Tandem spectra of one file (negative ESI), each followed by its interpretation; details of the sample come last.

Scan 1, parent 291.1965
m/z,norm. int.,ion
61.988,3,
73.029,48,C3H5O2-
115.921,2,
116.928,1,
145.029,2,
291.196,100,C18H27O3- (precursor)
Interpretation: Likely formula C18H28O3 ([M-H]-, ion C18H27O3-). Energy setting: 27.5.

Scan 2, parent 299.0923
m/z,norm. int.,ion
106.042,2,
107.014,3,
109.030,5,C6H5O2-
123.009,4,
133.030,2,C8H5O2-
137.024,9,C7H5O3-
149.024,2,C8H5O3-
149.996,4,
150.032,4,C8H6O3-•
151.004,4,
177.019,7,C9H5O4-
178.027,36,C9H6O4-•
179.030,2,
240.079,2,
255.102,3,C16H15O3-
284.033,2,
284.069,4,C16H12O5-•
299.092,100,C17H15O5- (precursor)
Interpretation: Likely formula C17H16O5 ([M-H]-, ion C17H15O5-). Energy setting: 27.5.

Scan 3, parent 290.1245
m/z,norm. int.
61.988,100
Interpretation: Composition C12H20NO7-; not identified further. Energy setting: 27.5.

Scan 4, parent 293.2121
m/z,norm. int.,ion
57.055,1,
148.973,1,
179.144,1,C12H19O-
195.139,13,C12H19O2-
196.146,1,
205.123,1,
205.160,1,
206.994,1,
223.134,11,C13H19O3-
224.138,1,
228.136,2,
231.211,1,
256.131,5,
265.217,1,
275.201,8,
293.212,100,C18H29O3- (precursor)
Interpretation: Lipid FA 18:3;O (C18H30O3, [M-H]-), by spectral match. Only the carbons, unsaturation and extra oxygens of the chain are known. Energy setting: 27.5.

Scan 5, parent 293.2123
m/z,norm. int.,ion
57.034,5,C3H5O-
59.014,2,C2H3O2-
74.057,1,
97.066,1,
109.066,1,C7H9O-
113.097,20,C7H13O-
121.102,1,
139.113,2,C9H15O-
167.108,2,C10H15O2-
171.102,2,
177.129,1,C12H17O-
179.107,2,C11H15O2-
195.140,3,C12H19O2-
197.977,1,
221.155,1,C14H21O2-
249.222,2,C17H29O-
275.202,2,C18H27O2-
293.212,100,C18H29O3- (precursor)
Interpretation: C18H30O3, [M-H]-: FA 18:3;O or an isomer (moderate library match). The places of the oxygens and of any double bond are not determined. Energy setting: 27.5.

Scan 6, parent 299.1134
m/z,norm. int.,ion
58.006,5,
59.014,100,C2H3O2-
71.014,62,C3H3O2-
72.993,6,C2HO3-
85.030,11,C4H5O2-
87.009,5,C3H3O3-
89.024,80,C3H5O3-
95.014,5,C5H3O2-
101.024,39,C4H5O3-
113.024,25,C5H5O3-
119.035,36,C4H7O4-
119.050,15,C8H7O-
137.061,6,C8H9O2-
138.056,14,
139.113,5,
179.056,4,
284.033,25,
299.114,17,C14H19O7- (precursor)
Interpretation: Neutral formula C14H20O7 ([M-H]-); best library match Salidroside, SMILES OCC1OC(OCCc2ccc(O)cc2)C(O)C(O)C1O. No standard was run, so an isomer is possible. Energy setting: 27.5.

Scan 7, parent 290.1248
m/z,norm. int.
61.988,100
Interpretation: Composition C12H20NO7-; not identified further. Energy setting: 27.5.

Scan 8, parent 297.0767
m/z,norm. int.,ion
145.030,25,C9H5O2-
181.066,4,C13H9O-
197.060,6,C13H9O2-
198.068,6,C13H10O2-•
209.061,21,C14H9O2-
210.069,30,C14H10O2-•
211.040,3,C13H7O3-
221.061,3,C15H9O2-
225.056,4,C14H9O3-
226.063,11,C14H10O3-•
237.056,15,C15H9O3-
238.063,32,C15H10O3-•
239.035,3,
253.087,24,C16H13O3-
254.059,3,
269.082,6,C16H13O4-
282.053,6,C16H10O5-•
297.077,100,C17H13O5- (precursor)
Interpretation: Composition C17H13O5-; not identified further. Energy setting: 27.5.

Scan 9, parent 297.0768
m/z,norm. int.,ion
59.014,5,C2H3O2-
117.035,8,C8H5O-
130.042,14,C9H6O-•
131.050,60,C9H7O-
145.030,35,C9H5O2-
149.996,11,
165.019,5,C8H5O4-
183.030,5,C8H7O5-
189.019,5,
197.061,6,C13H9O2-
211.040,4,C13H7O3-
225.055,7,C14H9O3-
226.063,15,C14H10O3-•
253.050,5,
254.059,4,
281.046,7,C16H9O5-
282.053,49,C16H10O5-•
297.077,100,C17H13O5- (precursor)
Interpretation: Likely formula C17H14O5 ([M-H]-, ion C17H13O5-). Energy setting: 27.5.
Ranked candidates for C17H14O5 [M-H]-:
7% COc1c(O)ccc2c1OCC(=Cc1ccc(O)cc1)C2=O (in silico)
5% COc1cc2c(cc1O)C(=O)C(=Cc1ccc(O)cc1)CO2 (in silico)
5% COc1cc(O)c2c(c1)OCC(=Cc1ccc(O)cc1)C2=O
83% not listed

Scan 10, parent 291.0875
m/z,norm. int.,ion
85.030,11,C4H5O2-
87.009,2,
117.035,20,C8H5O-
119.050,23,C8H7O-
145.030,100,C9H5O2-
146.033,4,
163.040,19,C9H7O3-
187.040,2,
291.087,34,C15H15O6- (precursor)
Interpretation: Likely formula C15H16O6 ([M-H]-, ion C15H15O6-). Energy setting: 27.5.

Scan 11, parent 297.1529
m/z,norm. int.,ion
79.958,1,
170.005,1,
183.012,57,C8H7O3S-
184.018,2,
297.153,100,C16H25O3S- (precursor)
Interpretation: Likely formula C16H26O3S ([M-H]-, ion C16H25O3S-). Energy setting: 27.5.
Ranked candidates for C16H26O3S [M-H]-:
19% 4-decan-3-ylbenzenesulfonic acid, CCCCCCCC(CC)c1ccc(S(=O)(=O)O)cc1
7% 4-decan-2-ylbenzenesulfonic acid, CCCCCCCCC(C)c1ccc(S(=O)(=O)O)cc1
5% 4-decylbenzenesulfonic acid, CCCCCCCCCCc1ccc(S(=O)(=O)O)cc1
4% 4-decan-5-ylbenzenesulfonic acid, CCCCCC(CCCC)c1ccc(S(=O)(=O)O)cc1
4% C10-LAS, CCCCCCC(CCC)c1ccc(S(=O)(=O)O)cc1
61% not listed

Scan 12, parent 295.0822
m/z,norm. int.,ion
59.014,11,C2H3O2-
93.034,2,
121.030,100,C7H5O2-
122.033,4,
161.061,10,C10H9O2-
173.046,2,
191.071,2,
205.050,2,
295.083,4,C14H15O7- (precursor)
Interpretation: Likely formula C14H16O7 ([M-H]-, ion C14H15O7-). Energy setting: 27.5.
Ranked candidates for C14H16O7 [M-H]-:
10% 3-benzoyloxy-1,4,5-trihydroxycyclohexane-1-carboxylic acid, O=C(OC1CC(O)(C(=O)O)CC(O)C1O)c1ccccc1 (in silico)
4% (1,2,3,4-tetrahydroxy-6-oxocyclohexyl)methyl benzoate, O=C(OCC1(O)C(=O)CC(O)C(O)C1O)c1ccccc1
86% not listed

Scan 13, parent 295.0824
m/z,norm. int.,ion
59.014,4,C2H3O2-
67.019,5,C4H3O-
71.014,3,C3H3O2-
93.035,26,C6H5O-
111.045,5,C6H7O2-
121.030,24,C7H5O2-
137.025,5,C7H5O3-
155.035,5,C7H7O4-
173.045,100,C7H9O5-
174.049,3,
295.082,5,C14H15O7- (precursor)
Interpretation: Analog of 4-O-Cinnamoylquinic acid (O=C(C=Cc1ccccc1)OC1C(O)CC(O)(C(=O)O)CC1O); mass difference -26.0157, -C2H2. Ion C14H15O7-, neutral C14H16O7. Most simply C2H2 fewer, position undetermined. Energy setting: 27.5.

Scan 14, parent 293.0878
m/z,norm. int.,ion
58.006,4,
59.014,100,C2H3O2-
71.014,62,C3H3O2-
72.993,5,C2HO3-
85.030,14,C4H5O2-
87.009,7,C3H3O3-
87.045,6,C4H7O2-
89.024,88,C3H5O3-
95.014,4,
101.024,27,C4H5O3-
113.024,27,C5H5O3-
119.035,34,C4H7O4-
131.035,13,C5H7O4-
131.071,3,
143.035,6,C6H7O4-
161.046,8,C6H9O5-
179.056,21,C6H11O6-
205.050,4,
Interpretation: Composition C11H17O9-; not identified further. Energy setting: 27.5.

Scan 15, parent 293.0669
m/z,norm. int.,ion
59.014,26,C2H3O2-
83.014,27,C4H3O2-
85.030,42,C4H5O2-
87.009,29,C3H3O3-
107.050,22,C7H7O-
125.024,100,C6H5O3-
137.024,55,C7H5O3-
145.029,25,C9H5O2-
147.030,23,C5H7O5-
151.040,32,C8H7O3-
167.035,64,C8H7O4-
191.035,32,C10H7O4-
203.035,33,C11H7O4-
203.071,44,C12H11O3-
205.050,22,C11H9O4-
221.082,56,C12H13O4-
231.066,51,C13H11O4-
293.066,100,C14H13O7- (precursor)
Interpretation: Composition C14H13O7-; not identified further. Energy setting: 27.5.

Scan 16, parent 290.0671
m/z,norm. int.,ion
116.051,5,C8H6N-
142.066,8,C10H8N-
154.066,11,C11H8N-
156.082,10,C11H10N-
166.066,100,C12H8N-
167.070,6,
170.061,4,C11H8NO-
181.053,6,
182.061,35,C12H8NO-
184.077,42,C12H10NO-
210.056,52,C13H8NO2-
211.059,4,
226.051,6,C13H8NO3-
228.067,80,C13H10NO3-
229.070,5,
246.077,6,
272.056,4,
290.067,52,C14H12NO6- (precursor)
Interpretation: Likely formula C14H13NO6 ([M-H]-, ion C14H12NO6-). Energy setting: 27.5.
Ranked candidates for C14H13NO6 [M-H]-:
33% O=C(O)C1(O)Cc2c([nH]c3ccccc23)C(O)(C(=O)O)C1
67% not listed

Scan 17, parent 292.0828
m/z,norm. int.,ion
59.014,6,C2H3O2-
71.014,4,C3H3O2-
85.030,3,
87.009,3,
89.024,3,
102.056,35,C4H8NO2-
117.035,6,C8H5O-
119.050,71,C8H7O-
120.054,3,
128.035,45,C5H6NO3-
131.072,4,
145.030,31,C9H5O2-
146.046,100,C5H8NO4-
163.040,14,C9H7O3-
202.088,5,C12H12NO2-
248.092,5,
274.072,8,C14H12NO5-
292.082,34,C14H14NO6- (precursor)
Interpretation: Composition C14H14NO6-; not identified further. Energy setting: 27.5.

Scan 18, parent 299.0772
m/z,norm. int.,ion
71.014,2,
93.035,60,C6H5O-
137.024,100,C7H5O3-
138.028,3,
138.056,5,
284.032,2,
Interpretation: Likely formula C13H16O8 ([M-H]-, ion C13H15O8-). Energy setting: 27.5.
Ranked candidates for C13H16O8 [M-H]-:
15% Benzoic acid + 1O, O-Hex, O=C(O)c1ccc(OC2OC(CO)C(O)C(O)C2O)cc1
85% not listed

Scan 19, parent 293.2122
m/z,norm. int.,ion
59.014,3,C2H3O2-
70.997,3,
121.102,38,C9H13-
171.103,61,C9H15O3-
172.106,2,
185.119,3,C10H17O3-
231.212,6,C17H27-
275.202,100,C18H27O2-
276.205,7,
293.212,61,C18H29O3- (precursor)
Interpretation: [M-H]- of FA 18:3;O, C18H30O3; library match, given at the level the spectrum supports. The places of the oxygens and of any double bond are not determined. Energy setting: 27.5.

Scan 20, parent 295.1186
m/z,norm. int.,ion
57.034,7,C3H5O-
59.014,15,C2H3O2-
71.014,7,C3H3O2-
83.050,27,C5H7O-
85.030,5,C4H5O2-
115.004,5,C4H3O4-
121.066,7,C8H9O-
122.037,5,
127.040,6,C6H7O3-
133.014,16,C4H5O5-
133.102,6,C10H13-
135.046,5,C8H7O2-
163.113,30,C11H15O-
175.113,75,C12H15O-
187.113,8,C13H15O-
205.123,100,C13H17O2-
206.127,6,
295.119,49,C15H19O6- (precursor)
Interpretation: Likely formula C15H20O6 ([M-H]-, ion C15H19O6-). Energy setting: 27.5.
Ranked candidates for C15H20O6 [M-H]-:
7% Cyclocalopin A, CC1=CCC2(C(O)C1=O)C1C(C)COC(=O)C1OC2(C)O
4% CC1CCC23OC(=O)CC12CC(O)C1(O)C(=O)OCC13C
89% not listed

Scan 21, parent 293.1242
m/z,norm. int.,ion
59.014,41,C2H3O2-
71.014,19,C3H3O2-
72.993,2,
85.030,13,C4H5O2-
85.066,14,C5H9O-
87.009,2,
89.024,22,C3H5O3-
101.024,14,C4H5O3-
113.024,8,C5H5O3-
113.061,5,C6H9O2-
115.076,2,
119.035,8,C4H7O4-
127.076,1,
131.071,56,C6H11O3-
145.029,4,C9H5O2-
147.030,4,C5H7O5-
173.081,2,
293.124,100,C12H21O8- (precursor)
Interpretation: Composition C12H21O8-; not identified further. Energy setting: 27.5.

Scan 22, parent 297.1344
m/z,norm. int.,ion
72.993,9,C2HO3-
75.009,100,C2H3O3-
179.108,3,
206.095,5,
221.118,8,C13H17O3-
297.134,67,C15H21O6- (precursor)
Interpretation: Likely formula C15H22O6 ([M-H]-, ion C15H21O6-). Energy setting: 27.5.

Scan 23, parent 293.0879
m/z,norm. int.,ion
57.035,3,
58.006,4,
59.014,100,C2H3O2-
71.014,60,C3H3O2-
72.993,4,
83.014,3,
85.029,14,C4H5O2-
87.009,9,C3H3O3-
87.045,3,
89.024,85,C3H5O3-
95.014,4,
101.024,32,C4H5O3-
113.024,28,C5H5O3-
119.035,32,C4H7O4-
131.035,11,C5H7O4-
143.035,4,C6H7O4-
161.045,5,C6H9O5-
179.056,18,C6H11O6-
Interpretation: Likely formula C11H18O9 ([M-H]-, ion C11H17O9-). Energy setting: 27.5.

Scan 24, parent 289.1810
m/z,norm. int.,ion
57.035,13,C3H5O-
59.014,32,C2H3O2-
61.988,2,
70.072,4,
70.076,3,
83.050,1,C5H7O-
97.066,3,C6H9O-
112.988,2,
162.176,1,
175.076,1,
175.149,7,C13H19-
201.128,1,
227.182,1,C17H23-
229.159,1,C16H21O-
245.192,2,C17H25O-
271.170,10,C18H23O2-
289.181,100,C18H25O3- (precursor)
Interpretation: Likely formula C18H26O3 ([M-H]-, ion C18H25O3-). Energy setting: 27.5.
Ranked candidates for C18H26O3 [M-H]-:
27% CC1C=CC2=CCCCC2C1CCC1CC(O)CC(=O)O1
18% CC1C=C2C=CCC(CCC3CC(O)CC(=O)O3)C2CC1
6% CC(=O)C1CCC23C=CC(C)(CCC2C1(C)CC(=O)O)C3
49% not listed

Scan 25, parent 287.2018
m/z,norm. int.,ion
59.014,10,C2H3O2-
61.988,5,
71.014,9,C3H3O2-
73.029,5,C3H5O2-
107.050,4,C7H7O-
109.066,14,C7H9O-
111.081,9,C7H11O-
117.071,9,C9H9-
121.066,39,C8H9O-
123.081,5,C8H11O-
133.065,4,C9H9O-
135.118,4,C10H15-
139.077,100,C8H11O2-
151.076,25,C9H11O2-
153.093,20,C9H13O2-
257.190,6,
269.191,5,C19H25O-
287.201,94,C19H27O2- (precursor)
Interpretation: Composition C19H27O2-; not identified further. Energy setting: 27.5.

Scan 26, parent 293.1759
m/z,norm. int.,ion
71.014,8,C3H3O2-
177.092,4,C11H13O2-
192.116,7,
205.123,7,C13H17O2-
220.147,47,C14H20O2-•
221.155,100,C14H21O2-
222.158,7,
236.105,72,C13H16O4-•
237.109,5,
293.176,11,C17H25O4- (precursor)
Interpretation: Likely formula C17H26O4 ([M-H]-, ion C17H25O4-). Energy setting: 27.5.
Ranked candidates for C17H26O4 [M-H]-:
36% CC(C)(C)C1=CC(O)(CCC(=O)O)C=C(C(C)(C)C)C1=O
4% CCOC(=O)C1=CC(O)(C(C)(C)C)C(=O)C(C(C)(C)C)=C1
4% (3,5-ditert-butyl-4-hydroxyphenyl) 3-hydroxypropanoate, CC(C)(C)c1cc(OC(=O)CCO)cc(C(C)(C)C)c1O
56% not listed

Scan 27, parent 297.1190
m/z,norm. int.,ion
59.014,100,C2H3O2-
71.014,18,C3H3O2-
73.030,4,C3H5O2-
83.014,2,C4H3O2-
85.030,8,C4H5O2-
89.024,18,C3H5O3-
101.024,15,C4H5O3-
113.025,7,C5H5O3-
119.035,7,
135.066,6,
161.046,13,C6H9O5-
179.056,5,
237.098,24,C9H17O7-
297.119,12,C11H21O9- (precursor)
Interpretation: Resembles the [M+HCOO]- spectrum of 2-Hydroxypropyl beta-D-glucopyranoside (CC(O)COC1OC(CO)C(O)C(O)C1O, m/z 283.1035); the precursor differs by +CH2. Formula C10H20O7, [M+HCOO]-. Reads as one more CH2 (methylated form or homolog). The scaffold is a hypothesis. Energy setting: 27.5.

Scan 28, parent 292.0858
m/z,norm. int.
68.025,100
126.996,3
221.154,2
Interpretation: Best structure, with high confidence: Triadimefon, CC(C)(C)C(=O)C(Oc1ccc(Cl)cc1)n1cncn1 (C14H16ClN3O2, [M-H]-). Likely class: Phenol ethers. Energy setting: 27.5.
Ranked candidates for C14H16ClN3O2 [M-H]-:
97% Triadimefon, CC(C)(C)C(=O)C(Oc1ccc(Cl)cc1)n1cncn1
3% not listed

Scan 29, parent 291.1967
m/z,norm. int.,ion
59.014,1,C2H3O2-
61.988,1,
97.066,1,
119.050,1,C8H7O-
145.030,1,
148.090,2,
149.096,1,
150.105,1,
151.113,1,C10H15O-
163.113,1,C11H15O-
165.128,19,C11H17O-
166.132,1,
175.112,1,
191.145,1,
247.207,11,C17H27O-
248.210,1,
273.186,6,C18H25O2-
291.197,100,C18H27O3- (precursor)
Interpretation: Likely formula C18H28O3 ([M-H]-, ion C18H27O3-). Energy setting: 27.5.
Ranked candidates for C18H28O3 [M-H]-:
28% 8-[3-oxo-2-[(E)-pent-2-enyl]cyclopenten-1-yl]octanoic acid, CCC=CCC1=C(CCCCCCCC(=O)O)CCC1=O
12% 10-OPDA, CCC=CCC1C=CC(=O)C1CCCCCCCC(=O)O
4% CCCCC=CC1CCC(=O)C1CC=CCCCC(=O)O
56% not listed

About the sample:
Study organism: Biancaea decapetala
Acquired on: Q Exactive
Title: Reference metabolome of Biancaea decapetala, several tissues, redundant spectra removed
